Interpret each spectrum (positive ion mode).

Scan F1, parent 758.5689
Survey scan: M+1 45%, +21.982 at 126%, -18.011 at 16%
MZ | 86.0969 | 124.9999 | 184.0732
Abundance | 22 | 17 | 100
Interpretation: Lipid: PC 34:2 (C42H80NO8P, [M+H]+). Eluted at 472 s. CE 40.
Peaks: 184.0732: C5H15NO4P+ | 124.9999: C2H6O4P+ | 86.0969: C5H12N+

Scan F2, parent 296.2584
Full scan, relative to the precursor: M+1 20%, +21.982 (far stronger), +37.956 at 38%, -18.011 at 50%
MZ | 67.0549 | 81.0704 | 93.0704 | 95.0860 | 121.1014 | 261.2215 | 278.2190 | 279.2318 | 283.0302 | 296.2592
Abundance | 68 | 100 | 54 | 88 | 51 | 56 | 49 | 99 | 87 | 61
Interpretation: The ion is C18H34NO2+. (p = 0.99). Eluted at 472 s. CE 40.
Peaks: 296.2592: precursor | 279.2318: C18H31O2+ | 261.2215: C18H29O+ | 121.1014: C9H13+ | 95.0860: C7H11+ | 93.0704: C7H9+ | 81.0704: C6H9+ | 67.0549: C5H7+

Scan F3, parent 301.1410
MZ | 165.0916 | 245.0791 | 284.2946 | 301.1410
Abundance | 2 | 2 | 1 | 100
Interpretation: The ion is C16H22NaO4+. (p = 0.94). Eluted at 472 s. CE 40.
Chance of each structure for C16H22O4 [M+Na]+: Dibutyl phthalate, CCCCOC(=O)c1ccccc1C(=O)OCCCC, p=0.36 | not listed, p=0.64
Peaks: 301.1410: precursor | 245.0791: C12H14NaO4+ | 165.0916: C10H13O2+

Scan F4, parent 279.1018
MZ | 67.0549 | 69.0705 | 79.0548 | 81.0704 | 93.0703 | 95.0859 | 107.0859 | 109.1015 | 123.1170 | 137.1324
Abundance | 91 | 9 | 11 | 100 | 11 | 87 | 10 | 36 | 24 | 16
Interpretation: Best ion formula, uncertain: C18H15O3+. (p = 0.76). Eluted at 473 s. CE 40.
Peaks: 93.0703: C7H9+ | 81.0704: C6H9+ | 79.0548: C6H7+ | 67.0549: C5H7+

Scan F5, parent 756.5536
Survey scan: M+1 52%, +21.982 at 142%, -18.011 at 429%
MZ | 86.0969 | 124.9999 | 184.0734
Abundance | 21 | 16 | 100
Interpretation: Fragments are those of a phosphatidylcholine. Mass fits PC 34:3, C42H78NO8P, as [M+H]+. Eluted at 473 s. CE 40.
Peaks: 184.0734: C5H15NO4P+ | 124.9999: C2H6O4P+ | 86.0969: C5H12N+

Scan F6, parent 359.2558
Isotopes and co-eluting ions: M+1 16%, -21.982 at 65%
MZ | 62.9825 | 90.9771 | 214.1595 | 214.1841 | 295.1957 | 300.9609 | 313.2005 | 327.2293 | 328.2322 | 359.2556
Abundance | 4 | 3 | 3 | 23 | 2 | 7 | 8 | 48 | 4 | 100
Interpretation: The ion is C21H36NaO3+. This ion alone may not settle the call. (p = 0.90). Eluted at 474 s. CE 40.
Peaks: 359.2556: precursor | 327.2293: C20H32NaO2+

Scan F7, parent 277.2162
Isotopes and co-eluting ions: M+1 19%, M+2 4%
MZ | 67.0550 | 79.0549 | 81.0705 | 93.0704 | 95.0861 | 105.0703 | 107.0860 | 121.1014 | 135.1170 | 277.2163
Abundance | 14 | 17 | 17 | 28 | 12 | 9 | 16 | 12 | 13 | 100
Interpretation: The ion is C18H29O2+. (p = 1.00). Eluted at 474 s. CE 40.
Peaks: 277.2163: precursor | 135.1170: C10H15+ | 121.1014: C9H13+ | 107.0860: C8H11+ | 105.0703: C8H9+ | 95.0861: C7H11+ | 93.0704: C7H9+ | 81.0705: C6H9+ | 79.0549: C6H7+ | 67.0550: C5H7+

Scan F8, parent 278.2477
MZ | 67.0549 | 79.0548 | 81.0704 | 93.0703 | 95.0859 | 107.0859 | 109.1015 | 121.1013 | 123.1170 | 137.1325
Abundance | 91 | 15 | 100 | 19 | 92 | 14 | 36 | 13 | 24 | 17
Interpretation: The ion is C18H32NO+. (p = 0.98). Eluted at 475 s. CE 40.
Peaks: 137.1325: C10H17+ | 123.1170: C9H15+ | 121.1013: C9H13+ | 109.1015: C8H13+ | 107.0859: C8H11+ | 95.0859: C7H11+ | 93.0703: C7H9+ | 81.0704: C6H9+ | 79.0548: C6H7+ | 67.0549: C5H7+

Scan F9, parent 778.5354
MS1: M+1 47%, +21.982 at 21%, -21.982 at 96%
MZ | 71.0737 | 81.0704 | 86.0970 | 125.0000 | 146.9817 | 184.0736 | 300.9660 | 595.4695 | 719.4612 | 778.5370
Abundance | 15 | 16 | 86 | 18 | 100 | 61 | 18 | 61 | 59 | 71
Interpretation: Likely formula C42H78NO8P ([M+Na]+, ion C42H78NNaO8P+). (p = 0.94). Eluted at 475 s. CE 40.
Peaks: 778.5370: precursor | 146.9817: C2H5NaO4P+ | 86.0970: C5H12N+ | 81.0704: C6H9+

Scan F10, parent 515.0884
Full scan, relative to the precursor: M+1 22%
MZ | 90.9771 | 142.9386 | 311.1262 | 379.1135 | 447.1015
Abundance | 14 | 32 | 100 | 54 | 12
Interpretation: Not annotated. Eluted at 477 s. CE 40.

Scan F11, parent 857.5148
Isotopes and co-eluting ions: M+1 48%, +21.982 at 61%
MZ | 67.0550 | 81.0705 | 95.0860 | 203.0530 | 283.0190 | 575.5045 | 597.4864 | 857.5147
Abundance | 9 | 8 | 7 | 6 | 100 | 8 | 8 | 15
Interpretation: Likely formula C43H79O13P ([M+Na]+, ion C43H79NaO13P+). (p = 0.98). Eluted at 478 s. CE 40.
Peaks: 857.5147: precursor | 283.0190: C6H13NaO9P+ | 203.0530: C6H12NaO6+ | 95.0860: C7H11+ | 81.0705: C6H9+ | 67.0550: C5H7+

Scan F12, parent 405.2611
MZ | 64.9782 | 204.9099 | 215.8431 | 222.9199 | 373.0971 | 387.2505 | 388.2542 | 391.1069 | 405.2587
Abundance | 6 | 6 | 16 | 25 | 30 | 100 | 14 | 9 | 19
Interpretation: The ion is C22H38NaO5+. (p = 1.00). Eluted at 479 s. CE 40.
Peaks: 405.2587: precursor | 387.2505: C22H36NaO4+

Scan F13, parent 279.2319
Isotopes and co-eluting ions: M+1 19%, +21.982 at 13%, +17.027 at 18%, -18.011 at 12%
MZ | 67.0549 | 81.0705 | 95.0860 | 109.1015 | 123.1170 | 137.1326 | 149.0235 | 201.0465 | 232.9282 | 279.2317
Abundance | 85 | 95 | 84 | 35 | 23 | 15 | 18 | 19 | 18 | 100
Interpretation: The ion is C18H31O2+. Likely class: Fatty Acyls. (p = 1.00). Eluted at 481 s. CE 40.
Peaks: 279.2317: precursor | 137.1326: C10H17+ | 123.1170: C9H15+ | 109.1015: C8H13+ | 95.0860: C7H11+ | 81.0705: C6H9+ | 67.0549: C5H7+

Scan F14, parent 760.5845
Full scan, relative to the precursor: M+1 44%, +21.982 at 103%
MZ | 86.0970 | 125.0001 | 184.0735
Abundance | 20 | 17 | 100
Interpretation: [M+H]+ of PC 34:1, C42H82NO8P (rule-based lipid annotation). Eluted at 482 s. CE 40.
Peaks: 184.0735: C5H15NO4P+ | 125.0001: C2H6O4P+ | 86.0970: C5H12N+

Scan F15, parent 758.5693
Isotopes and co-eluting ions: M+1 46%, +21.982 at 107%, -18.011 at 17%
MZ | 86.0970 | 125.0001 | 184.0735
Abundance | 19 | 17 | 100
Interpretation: Fragments are those of a phosphatidylcholine. Mass fits PC 34:2, C42H80NO8P, as [M+H]+. Sum composition; the individual chains are not resolved. Eluted at 482 s. CE 40.
Peaks: 184.0735: C5H15NO4P+ | 125.0001: C2H6O4P+ | 86.0970: C5H12N+

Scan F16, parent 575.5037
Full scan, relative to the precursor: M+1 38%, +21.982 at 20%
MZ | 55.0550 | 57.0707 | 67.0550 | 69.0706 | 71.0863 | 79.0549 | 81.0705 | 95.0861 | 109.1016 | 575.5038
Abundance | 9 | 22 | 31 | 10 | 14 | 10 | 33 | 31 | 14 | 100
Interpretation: Likely formula C37H68O5 ([M+H-H2O]+, ion C37H67O4+). Likely class: Glycerolipids. (p = 0.93). Eluted at 483 s. CE 40.
Peaks: 575.5038: precursor | 109.1016: C8H13+ | 95.0861: C7H11+ | 81.0705: C6H9+ | 79.0549: C6H7+ | 71.0863: C5H11+ | 69.0706: C5H9+ | 67.0550: C5H7+ | 57.0707: C4H9+ | 55.0550: C4H7+

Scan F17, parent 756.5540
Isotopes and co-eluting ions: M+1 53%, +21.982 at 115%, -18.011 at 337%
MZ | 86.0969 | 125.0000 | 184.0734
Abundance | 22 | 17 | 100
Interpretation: Lipid: PC 34:3 (C42H78NO8P, [M+H]+). Eluted at 483 s. CE 40.
Peaks: 184.0734: C5H15NO4P+ | 125.0000: C2H6O4P+ | 86.0969: C5H12N+

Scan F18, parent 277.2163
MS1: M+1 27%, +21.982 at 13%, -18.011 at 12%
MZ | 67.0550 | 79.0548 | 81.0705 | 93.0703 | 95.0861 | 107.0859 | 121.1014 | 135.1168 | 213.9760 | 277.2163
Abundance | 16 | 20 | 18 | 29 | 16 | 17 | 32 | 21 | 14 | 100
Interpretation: The ion is C18H29O2+. (p = 1.00). Eluted at 485 s. CE 40.
Peaks: 277.2163: precursor | 135.1168: C10H15+ | 121.1014: C9H13+ | 107.0859: C8H11+ | 95.0861: C7H11+ | 93.0703: C7H9+ | 81.0705: C6H9+ | 79.0548: C6H7+ | 67.0550: C5H7+

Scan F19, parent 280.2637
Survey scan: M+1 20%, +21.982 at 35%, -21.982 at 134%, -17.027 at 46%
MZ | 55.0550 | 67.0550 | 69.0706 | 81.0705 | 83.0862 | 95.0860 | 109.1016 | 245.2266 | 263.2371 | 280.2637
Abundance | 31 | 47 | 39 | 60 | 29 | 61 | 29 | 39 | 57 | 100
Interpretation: The ion is C18H34NO+. (p = 1.00). Eluted at 485 s. CE 40.
Peaks: 280.2637: precursor | 263.2371: C18H31O+ | 245.2266: C18H29+ | 109.1016: C8H13+ | 95.0860: C7H11+ | 83.0862: C6H11+ | 81.0705: C6H9+ | 69.0706: C5H9+ | 67.0550: C5H7+ | 55.0550: C4H7+

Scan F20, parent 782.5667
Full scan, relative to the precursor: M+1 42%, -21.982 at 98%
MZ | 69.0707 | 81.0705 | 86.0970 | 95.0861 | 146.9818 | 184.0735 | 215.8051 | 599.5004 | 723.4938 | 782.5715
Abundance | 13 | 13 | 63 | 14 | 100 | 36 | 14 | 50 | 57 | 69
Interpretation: Best ion formula, uncertain: C42H82NNaO8P+. (p = 0.64). Eluted at 488 s. CE 40.
Peaks: 782.5715: precursor | 723.4938: C39H73NaO8P+ | 599.5004: C37H68NaO4+ | 146.9818: C2H5NaO4P+ | 95.0861: C7H11+ | 86.0970: C5H12N+ | 81.0705: C6H9+ | 69.0707: C5H9+

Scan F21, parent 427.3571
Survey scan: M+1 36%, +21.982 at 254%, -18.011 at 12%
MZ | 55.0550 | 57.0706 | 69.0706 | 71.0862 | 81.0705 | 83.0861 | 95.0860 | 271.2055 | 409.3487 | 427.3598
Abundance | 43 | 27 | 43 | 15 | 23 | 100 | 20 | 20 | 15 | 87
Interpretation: Likely formula C29H46O2 ([M+H]+, ion C29H47O2+). (p = 0.92). Eluted at 488 s. CE 40.
Chance of each structure for C29H46O2 [M+H]+: 6-Hydroxystigmasta-4,22-dien-3-one, CCC(C=CC(C)C1CCC2C3CC(O)C4=CC(=O)CCC4(C)C3CCC12C)C(C)C, p=0.10 | 7-Oxostigmasterol, CCC(C=CC(C)C1CCC2C3C(=O)C=C4CC(O)CCC4(C)C3CCC12C)C(C)C, p=0.10 | CCC(C=CC(C)C1CCC2C3CC(=O)C4CC5OC5CC4(C)C3CCC12C)C(C)C, p=0.07 | CCC(C=CC(C)C1CCC2C3CC=C4CC(O)CC(=O)C4(C)C3CCC12C)C(C)C, p=0.04 | not listed, p=0.69
Peaks: 427.3598: precursor | 409.3487: C29H45O+ | 271.2055: C19H27O+ | 95.0860: C7H11+ | 83.0861: C6H11+ | 81.0705: C6H9+ | 71.0862: C5H11+ | 69.0706: C5H9+ | 57.0706: C4H9+ | 55.0550: C4H7+

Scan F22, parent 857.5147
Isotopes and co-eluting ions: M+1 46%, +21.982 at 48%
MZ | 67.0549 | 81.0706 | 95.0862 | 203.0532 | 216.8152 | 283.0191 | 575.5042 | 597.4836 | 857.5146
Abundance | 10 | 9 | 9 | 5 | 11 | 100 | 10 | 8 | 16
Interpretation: Likely formula C43H79O13P ([M+Na]+, ion C43H79NaO13P+). Likely class: Glycerophospholipids. (p = 0.90). Eluted at 489 s. CE 40.
Peaks: 857.5146: precursor | 283.0191: C6H13NaO9P+ | 203.0532: C6H12NaO6+ | 95.0862: C7H11+ | 81.0706: C6H9+ | 67.0549: C5H7+

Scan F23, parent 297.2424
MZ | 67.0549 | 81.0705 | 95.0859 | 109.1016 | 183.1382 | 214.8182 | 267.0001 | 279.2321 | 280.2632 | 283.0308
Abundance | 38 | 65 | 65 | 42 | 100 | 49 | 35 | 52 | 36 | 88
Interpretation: The ion is C18H33O3+. (p = 1.00). Eluted at 490 s. CE 40.
Peaks: 279.2321: C18H31O2+ | 183.1382: C11H19O2+ | 109.1016: C8H13+ | 95.0859: C7H11+ | 81.0705: C6H9+ | 67.0549: C5H7+

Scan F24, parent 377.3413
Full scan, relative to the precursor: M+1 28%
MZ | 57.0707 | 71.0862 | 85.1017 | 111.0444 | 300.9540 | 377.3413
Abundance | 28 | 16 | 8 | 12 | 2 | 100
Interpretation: The ion is C25H45O2+. (p = 1.00). Eluted at 490 s. CE 40.
Peaks: 377.3413: precursor | 111.0444: C6H7O2+ | 85.1017: C6H13+ | 71.0862: C5H11+ | 57.0707: C4H9+

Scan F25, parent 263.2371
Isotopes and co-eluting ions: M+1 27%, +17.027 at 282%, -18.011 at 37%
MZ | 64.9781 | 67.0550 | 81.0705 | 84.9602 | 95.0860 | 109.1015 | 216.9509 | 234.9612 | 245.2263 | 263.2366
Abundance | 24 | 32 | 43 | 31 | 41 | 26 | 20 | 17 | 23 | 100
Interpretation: The ion is C18H31O+. (p = 1.00). Eluted at 491 s. CE 40.
Peaks: 263.2366: precursor | 245.2263: C18H29+ | 109.1015: C8H13+ | 95.0860: C7H11+ | 81.0705: C6H9+ | 67.0550: C5H7+

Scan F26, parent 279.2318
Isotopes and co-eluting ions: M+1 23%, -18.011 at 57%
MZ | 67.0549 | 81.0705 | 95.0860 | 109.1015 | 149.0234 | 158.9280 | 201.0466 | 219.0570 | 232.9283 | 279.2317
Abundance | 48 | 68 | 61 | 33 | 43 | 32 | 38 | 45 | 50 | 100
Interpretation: The ion is C18H31O2+. (p = 1.00). Eluted at 492 s. CE 40.
Peaks: 279.2317: precursor | 109.1015: C8H13+ | 95.0860: C7H11+ | 81.0705: C6H9+ | 67.0549: C5H7+

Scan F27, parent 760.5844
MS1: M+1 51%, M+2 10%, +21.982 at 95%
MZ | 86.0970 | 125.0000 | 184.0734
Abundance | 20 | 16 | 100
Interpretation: Lipid: PC 34:1 (C42H82NO8P, [M+H]+). Eluted at 492 s. CE 40.
Peaks: 184.0734: C5H15NO4P+ | 125.0000: C2H6O4P+ | 86.0970: C5H12N+

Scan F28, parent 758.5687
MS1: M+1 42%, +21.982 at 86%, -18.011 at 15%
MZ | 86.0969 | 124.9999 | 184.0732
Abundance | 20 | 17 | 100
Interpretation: Lipid: PC 34:2 (C42H80NO8P, [M+H]+). Eluted at 493 s. CE 40.
Peaks: 184.0732: C5H15NO4P+ | 124.9999: C2H6O4P+ | 86.0969: C5H12N+

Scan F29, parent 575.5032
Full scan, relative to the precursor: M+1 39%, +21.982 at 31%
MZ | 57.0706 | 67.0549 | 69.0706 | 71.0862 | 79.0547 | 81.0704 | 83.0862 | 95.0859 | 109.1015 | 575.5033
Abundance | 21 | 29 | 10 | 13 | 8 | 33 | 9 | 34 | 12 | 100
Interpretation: The ion is C37H67O4+. (p = 1.00). Eluted at 494 s. CE 40.
Peaks: 575.5033: precursor | 109.1015: C8H13+ | 95.0859: C7H11+ | 83.0862: C6H11+ | 81.0704: C6H9+ | 79.0547: C6H7+ | 71.0862: C5H11+ | 69.0706: C5H9+ | 67.0549: C5H7+ | 57.0706: C4H9+

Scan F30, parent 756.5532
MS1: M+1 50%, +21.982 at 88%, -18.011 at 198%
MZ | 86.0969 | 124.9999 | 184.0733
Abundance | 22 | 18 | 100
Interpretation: [M+H]+ of PC 34:3, C42H78NO8P (rule-based lipid annotation). Eluted at 494 s. CE 40.
Peaks: 184.0733: C5H15NO4P+ | 124.9999: C2H6O4P+ | 86.0969: C5H12N+

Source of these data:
Sample origin: Triticum aestivum
MS platform: Thermo Q Exactive HF-X Orbitrap
Method: positive polarity, C18
Strain: Zhoumai 22
Extract: 80% methanol
Material: grain
Run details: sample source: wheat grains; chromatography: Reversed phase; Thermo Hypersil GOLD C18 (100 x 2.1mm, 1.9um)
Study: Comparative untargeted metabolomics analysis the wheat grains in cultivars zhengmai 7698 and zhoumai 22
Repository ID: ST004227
